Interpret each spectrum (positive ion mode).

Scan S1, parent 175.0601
over 50% | 83.0493 [C5H7O+],95.0491 [C6H7O+],111.0440 [C6H7O2+]
10 to 50% | 85.0285 [C4H5O2+],93.0335 [C6H5O+],97.0284 [C5H5O2+],101.0233 [C4H5O3+],121.0284 [C7H5O2+],129.0182 [C5H5O4+],129.0548 [C6H9O3+],139.0390 [C7H7O3+],175.0608 [C7H11O5+ (precursor)]
up to 10% | 70.0654,72.0810,73.0287 [C3H5O2+],83.0129 [C4H3O2+],84.0808,87.0077,87.0442 [C4H7O2+],113.0235 [C5H5O3+],114.0550,115.0389 [C5H7O3+],116.0707,128.1069,147.0290 [C5H7O5+],157.0131,157.0500 [C7H9O4+],158.0601
Interpretation: Ion formula C7H11O5+; adduct and structure open. (p = 1.00). RT = 106 s

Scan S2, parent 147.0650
over 50% | 83.0492 [C5H7O+],111.0441 [C6H7O2+]
10 to 50% | 84.0445,85.0285 [C4H5O2+],87.0077 [C3H3O3+],129.0547 [C6H9O3+]
up to 10% | 72.0810,101.0598,105.0182 [C3H5O4+],119.0489,130.0499
Interpretation: Ion formula C6H11O4+; adduct and structure open. May be an in-source fragment. (p = 1.00). RT = 103 s

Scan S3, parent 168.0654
over 50% | 150.0550 [C8H8NO2+]
10 to 50% | 122.0600 [C7H8NO+],151.0753,168.0656 [C8H10NO3+ (precursor)]
up to 10% | 91.0542,94.0651 [C6H8N+],96.0444 [C5H6NO+],106.0651,119.0492,126.0549,138.0549 [C7H8NO2+]
Interpretation: C8H10NO3+; most likely C8H9NO3 as [M+H]+. No structure assigned. Class: Pyridines and derivatives. (p = 0.97). RT = 73 s.
Possible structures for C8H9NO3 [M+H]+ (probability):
- Pyridoxal, Cc1ncc(CO)c(C=O)c1O, p=0.15
- none of these, p=0.85

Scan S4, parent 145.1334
over 50% | 72.0810 [C4H10N+]
10 to 50% | 74.0715,84.0808 [C5H10N+],128.0191
up to 10% | 84.9597,99.0440,100.0242,105.0032,112.1120,114.1026,118.0348,128.1068 [C7H14NO+],128.1179
Interpretation: C7H17N2O+; most likely C7H16N2O as [M+H]+. No structure assigned. (p = 0.98). RT = 56 s.
Possible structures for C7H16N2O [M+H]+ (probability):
- 3-[(4-aminobutyl)amino]propanal, NCCCCNCCC=O, p=0.29
- 1-(4-aminobutylamino)propan-2-one, CC(=O)CNCCCCN, p=0.06
- 2-amino-N,N,3-trimethylbutanamide, CC(C)C(N)C(=O)N(C)C, p=0.04
- none of these, p=0.61

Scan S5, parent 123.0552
over 50% | 123.0552 [C6H7N2O+ (precursor)]
10 to 50% | 80.0496 [C5H6N+],106.0287 [C6H4NO+]
up to 10% | 78.0340 [C5H4N+],96.0443 [C5H6NO+],100.0005,100.0244,118.0109,119.0187
Interpretation: Ion formula C6H7N2O+; adduct and structure open. Class: Pyridines and derivatives. (p = 1.00). RT = 64 s

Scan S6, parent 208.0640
over 50% | 86.0602 [C4H8NO+]
10 to 50% | 103.0213 [C4H7OS+],118.0322 [C4H8NOS+],120.9954 [C3H5O3S+],149.0269 [C5H9O3S+],162.0585 [C6H12NO2S+]
up to 10% | 73.0287,75.0266,85.0109,102.0373 [C4H8NS+],120.0478,131.0341,144.0480,149.0593,166.0530,190.1072,208.0637 [C7H14NO4S+ (precursor)]
Interpretation: C7H14NO4S+; most likely C7H13NO4S as [M+H]+. No structure assigned. Class: Carboxylic acids and derivatives. (p = 1.00). RT = 304 s.
Possible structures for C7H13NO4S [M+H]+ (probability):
- CC(=O)NCCSCC(O)C(=O)O (in silico), p=0.17
- S-(2-Hydroxyethyl)-N-acetyl-cysteine, CC(=O)NC(CSCCO)C(=O)O, p=0.04
- none of these, p=0.79

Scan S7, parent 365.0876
over 50% | 203.0349 [C6H12NaO4S+],301.0889 [C11H18NaO8+],365.0872 [C12H22NaO9S+ (precursor)]
10 to 50% | 112.0757,139.0366 [C5H8NaO3+],157.0293,158.0813
up to 10% | 70.0654,140.0708,141.0337,185.0419
Interpretation: C12H22NaO9S+; most likely C12H22O9S as [M+Na]+. No structure assigned. Class: Fatty Acyls. (p = 0.95). RT = 168 s.
Possible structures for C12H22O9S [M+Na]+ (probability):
- C[S+]([O-])CCCC(OC1OC(CO)C(O)C(O)C1O)C(=O)O (in silico), p=0.11
- none of these, p=0.89

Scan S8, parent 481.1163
over 50% | 319.0633 [C10H16NaO10+],481.1159 [C16H26NaO15+ (precursor)]
10 to 50% | 301.0524 [C10H14NaO9+]
up to 10% | 173.0297,185.0423 [C6H10NaO5+],203.0526 [C6H12NaO6+],229.0317 [C7H10NaO7+],255.0480,273.0582 [C9H14NaO8+],283.0417 [C10H12NaO8+]
Interpretation: C16H26NaO15+; most likely C16H26O15 as [M+Na]+. No structure assigned. (p = 0.97). RT = 126 s

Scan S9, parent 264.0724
over 50% | 204.0517 [C8H6N5O2+],264.0722 [C10H10N5O4+ (precursor)]
10 to 50% | 136.0618 [C5H6N5+],218.0674 [C9H8N5O2+],220.0466 [C8H6N5O3+]
up to 10% | 113.0233 [C5H5O3+],143.0336 [C6H7O4+],148.0623 [C6H6N5+],166.0724 [C6H8N5O+],172.0306,176.0566 [C7H6N5O+],187.0021,192.0871 [C8H10N5O+],205.0141,234.0618 [C9H8N5O3+],236.0786,246.0618 [C10H8N5O3+],246.1337
Interpretation: C10H10N5O4+; most likely C10H9N5O4 as [M+H]+. No structure assigned. (p = 0.83). RT = 127 s

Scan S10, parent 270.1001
over 50% | 88.0216 [C3H6NS+],134.0270 [C4H8NO2S+]
10 to 50% | 270.1007 [C9H20NO6S+ (precursor)]
up to 10% | 90.0373,99.0441,102.0550 [C4H8NO2+],117.0547,252.0898
Interpretation: C9H20NO6S+; most likely C9H19NO6S as [M+H]+. No structure assigned. Class: Carboxylic acids and derivatives. (p = 0.99). RT = 67 s.
Possible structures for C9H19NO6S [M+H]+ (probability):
- NC(CCSCC(O)C(O)C(O)CO)C(=O)O (in silico), p=0.18
- none of these, p=0.82

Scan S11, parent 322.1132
over 50% | 71.0130 [C3H3O2+],83.0493 [C5H7O+],171.0653 [C8H11O4+],176.0376
10 to 50% | 84.0445,85.0285 [C4H5O2+],90.0373,97.0647 [C6H9O+],111.0441 [C6H7O2+],113.0233 [C5H5O3+],117.0181 [C4H5O4+],130.0499,143.0703 [C7H11O3+],157.0497 [C7H9O4+],189.0760 [C8H13O5+]
up to 10% | 79.0544,81.0335 [C5H5O+],95.0490 [C6H7O+],97.0283,102.0551,113.0596 [C6H9O2+],125.0597 [C7H9O2+],127.0391 [C6H7O3+],141.0184 [C6H5O4+],153.0548 [C8H9O3+],193.0642,218.0662 [C8H12NO6+],322.1114 [C12H20NO9+ (precursor)]
Interpretation: Ion formula C12H20NO9+; adduct and structure open. (p = 0.97). RT = 170 s

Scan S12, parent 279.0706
over 50% | 97.0284 [C5H5O2+]
10 to 50% | 109.0284 [C6H5O2+],127.0389 [C6H7O3+]
up to 10% | 71.0130,81.0336,85.0285,89.0233 [C3H5O3+],99.0440,145.0497,219.0567
Interpretation: Ion formula C10H15O9+; adduct and structure open. (p = 0.99). RT = 128 s

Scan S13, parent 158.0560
over 50% | 70.0403,158.0561 [C5H8N3O3+ (precursor)]
10 to 50% | 97.0076,112.0505 [C4H6N3O+],125.0025,146.9613
up to 10% | 70.0654 [C4H8N+],72.9374,84.0445 [C4H6NO+],88.9686,90.9477,98.0601,106.9919,107.9504,108.9582,112.0757,112.1117,116.0704,125.9610,128.9507,135.9454,140.0704,153.9559
Interpretation: C5H8N3O3+; most likely C5H7N3O3 as [M+H]+. No structure assigned. (p = 0.94). RT = 191 s.
Possible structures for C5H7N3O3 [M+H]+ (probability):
- 2-hydroxy-3-(1,2,4-triazol-1-yl)propanoic acid, O=C(O)C(O)Cn1cncn1, p=0.21
- none of these, p=0.79

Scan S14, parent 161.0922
over 50% | 84.0445 [C4H6NO+],117.0505,144.0655 [C6H10NO3+]
10 to 50% | 115.0867 [C5H11N2O+],116.0471,116.0705 [C5H10NO2+],130.0499 [C5H8NO3+],133.0346
up to 10% | 70.0654,71.0687,72.0811,85.0284,97.0761,97.0842,98.0600 [C5H8NO+],102.0550,103.0241,115.0948,119.0188,151.0454,161.0921 [C6H13N2O3+ (precursor)]
Interpretation: C6H13N2O3+; most likely C6H12N2O3 as [M+H]+. No structure assigned. Class: Carboxylic acids and derivatives. (p = 0.98). RT = 71 s.
Possible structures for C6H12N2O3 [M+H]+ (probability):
- N5-methylglutamine, CNC(=O)CCC(N)C(=O)O, p=0.49
- 5-amino-2-(methylamino)-5-oxopentanoic acid, CNC(CCC(N)=O)C(=O)O, p=0.06
- none of these, p=0.45

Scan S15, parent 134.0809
over 50% | 74.0239 [C2H4NO2+],88.0757 [C4H10NO+]
10 to 50% | 70.0654 [C4H8N+],71.0494 [C4H7O+],88.0216,116.0705 [C5H10NO2+],134.0811 [C5H12NO3+ (precursor)]
up to 10% | 99.0441 [C5H7O2+]
Interpretation: C5H12NO3+; most likely C5H11NO3 as [M+H]+. No structure assigned. Class: Carboxylic acids and derivatives. (p = 0.96). RT = 68 s.
Possible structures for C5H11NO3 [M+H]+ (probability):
- 2-amino-4-hydroxypentanoic acid, CC(O)CC(N)C(=O)O, p=0.13
- CCC(O)C(N)C(=O)O, p=0.04
- 2-Amino-4-hydroxy-3-methylbutanoic acid, CC(CO)C(N)C(=O)O, p=0.04
- NC(CCCO)C(=O)O, p=0.04
- none of these, p=0.75

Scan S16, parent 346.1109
over 50% | 184.0581 [C6H11NNaO4+],328.0717,346.1145 [C12H21NNaO9+ (precursor)]
10 to 50% | 138.0526 [C5H9NNaO2+],138.9999 [C4H4NaO4+],229.0683 [C8H14NaO6+],230.0718,315.0673
up to 10% | 72.0809,85.0286,112.0996,140.0036,153.0160 [C5H6NaO4+],166.0480 [C6H9NNaO3+],185.0418,211.0579 [C8H12NaO5+],212.0617
Interpretation: C12H21NNaO9+; most likely C12H21NO9 as [M+Na]+. No structure assigned. (p = 0.91). RT = 172 s

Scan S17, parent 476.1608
over 50% | 97.0284 [C5H5O2+],109.0284 [C6H5O2+]
10 to 50% | 85.0285 [C4H5O2+],127.0390 [C6H7O3+],145.0496 [C6H9O4+],243.0498 [C10H11O7+],279.0705 [C10H15O9+]
up to 10% | 71.0132,81.0336 [C5H5O+],89.0233 [C3H5O3+],99.0440 [C5H7O2+],261.0606 [C10H13O8+],447.3464
Interpretation: C16H30NO15+; most likely C16H26O15 as [M+NH4]+. No structure assigned. Class: Saccharolipids. (p = 1.00). RT = 129 s.
Possible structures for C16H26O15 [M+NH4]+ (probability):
- O=C(O)CC(O)C(=O)OCC1(OC2OC(CO)C(O)C(O)C2O)OC(CO)C(O)C1O, p=0.11
- O=C(O)CC(O)C(=O)OCC1OC(OC2(CO)OC(CO)C(O)C2O)C(O)C(O)C1O (in silico), p=0.08
- O=C(O)CC(O)C(=O)OCC1OC(O)C(O)C(O)C1OC1OC(CO)C(O)C(O)C1O, p=0.07
- none of these, p=0.74

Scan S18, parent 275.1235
over 50% | 125.0709 [C6H9N2O+]
10 to 50% | 108.0443 [C6H6NO+],257.1132 [C11H17N2O5+],275.1222 [C11H19N2O6+ (precursor)]
up to 10% | 73.0287 [C3H5O2+],82.0652,84.0445,96.0442,113.0215,126.0548 [C6H8NO2+],143.0814 [C6H11N2O2+],185.0424,243.0477
Interpretation: C11H19N2O6+; most likely C11H18N2O6 as [M+H]+. No structure assigned. (p = 0.96). RT = 132 s

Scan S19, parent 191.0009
over 50% | 110.0363 [C6H6O2+•]
10 to 50% | 81.0337 [C5H5O+],99.0441 [C5H7O2+],109.0285 [C6H5O2+]
up to 10% | 82.0415,84.0809,85.0649,95.0127,98.9843,102.0913,120.0444,127.0389,144.1020,146.0599,191.0005 [C6H7O5S+ (precursor)]
Interpretation: Ion formula C6H7O5S+; adduct and structure open. May be an in-source fragment. (p = 0.98). RT = 300 s

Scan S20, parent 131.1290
over 50% | 72.0810 [C4H10N+]
10 to 50% | 114.1026 [C5H12N3+],131.1291 [C5H15N4+ (precursor)]
up to 10% | 85.0842,97.0760,107.0008
Interpretation: C5H15N4+; most likely C5H14N4 as [M+H]+. No structure assigned. Class: Organonitrogen compounds. (p = 0.99). RT = 56 s.
Possible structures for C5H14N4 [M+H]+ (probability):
- Agmatine, N=C(N)NCCCCN, p=0.36
- none of these, p=0.64

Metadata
Organism: Solanum lycopersicum
Acquired on: Q Exactive
Extract: methanol-water (1:1)
Method: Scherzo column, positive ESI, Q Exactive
Material: Leaves
Dataset: Tomato Endophyte Positive Mode
